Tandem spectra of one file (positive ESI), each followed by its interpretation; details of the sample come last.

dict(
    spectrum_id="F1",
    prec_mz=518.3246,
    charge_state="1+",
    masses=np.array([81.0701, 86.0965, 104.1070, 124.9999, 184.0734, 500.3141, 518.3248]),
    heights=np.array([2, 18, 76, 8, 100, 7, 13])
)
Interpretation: LPC 18:3, C26H48NO7P, [M+H]+; lysophosphatidylcholine by its class-specific fragments. Observed at 9.9 min.
Peaks:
518.3248 precursor
500.3141 C26H47NO6P+
184.0734 C5H15NO4P+
124.9999 C2H6O4P+
104.1070 C5H14NO+
86.0965 C5H12N+

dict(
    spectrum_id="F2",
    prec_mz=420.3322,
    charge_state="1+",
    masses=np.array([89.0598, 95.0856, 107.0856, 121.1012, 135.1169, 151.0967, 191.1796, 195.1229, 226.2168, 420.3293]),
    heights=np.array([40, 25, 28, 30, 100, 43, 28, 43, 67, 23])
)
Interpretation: Ion formula probably C22H46NO6+. Observed at 9.9 min.
Peaks:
420.3293 precursor
226.2168 C14H28NO+
195.1229 C8H19O5+
191.1796 C14H23+
151.0967 C6H15O4+
135.1169 C10H15+
121.1012 C9H13+
107.0856 C8H11+
95.0856 C7H11+

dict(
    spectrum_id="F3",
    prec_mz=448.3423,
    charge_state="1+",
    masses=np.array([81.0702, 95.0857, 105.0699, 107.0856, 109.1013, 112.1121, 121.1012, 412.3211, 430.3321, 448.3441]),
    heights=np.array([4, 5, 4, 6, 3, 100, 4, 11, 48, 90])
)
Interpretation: Composition C27H46NO4+; not identified further. Observed at 9.9 min.
Peaks:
448.3441 precursor
430.3321 C27H44NO3+
412.3211 C27H42NO2+
112.1121 C7H14N+
107.0856 C8H11+
95.0857 C7H11+
81.0702 C6H9+

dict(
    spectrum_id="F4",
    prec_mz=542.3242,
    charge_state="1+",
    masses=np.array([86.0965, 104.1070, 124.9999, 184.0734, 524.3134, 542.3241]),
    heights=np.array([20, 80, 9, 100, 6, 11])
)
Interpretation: Fragments are those of a lysophosphatidylcholine. Mass fits LPC 20:5, C28H48NO7P, as [M+H]+. Observed at 9.9 min.
Peaks:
542.3241 precursor
524.3134 C28H47NO6P+
184.0734 C5H15NO4P+
124.9999 C2H6O4P+
104.1070 C5H14NO+
86.0965 C5H12N+

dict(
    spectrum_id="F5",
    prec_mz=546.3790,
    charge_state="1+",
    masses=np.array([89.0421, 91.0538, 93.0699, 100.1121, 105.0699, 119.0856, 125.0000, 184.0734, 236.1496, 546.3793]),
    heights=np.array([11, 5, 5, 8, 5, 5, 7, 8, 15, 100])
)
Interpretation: lyso-DGTS or lyso-DGTA betaine lipid; LDGTS 22:6; C32H51NO6; [M+H]+. Observed at 9.9 min.
Peaks:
546.3793 precursor
236.1496 C10H22NO5+
119.0856 C9H11+
105.0699 C8H9+
100.1121 C6H14N+
93.0699 C7H9+
91.0538 C7H7+

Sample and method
Source given for the study: environmental samples
Instrument: Q Exactive
Preparation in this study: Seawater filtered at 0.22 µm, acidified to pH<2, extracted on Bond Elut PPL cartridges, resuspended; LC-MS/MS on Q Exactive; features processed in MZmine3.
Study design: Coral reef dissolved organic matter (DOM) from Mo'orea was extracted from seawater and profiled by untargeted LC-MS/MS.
Material: seawater DOM (PPL extract)
Method: Q Exactive LC-MS/MS, PPL extract
Setting: coral reef, Mo'orea
Study: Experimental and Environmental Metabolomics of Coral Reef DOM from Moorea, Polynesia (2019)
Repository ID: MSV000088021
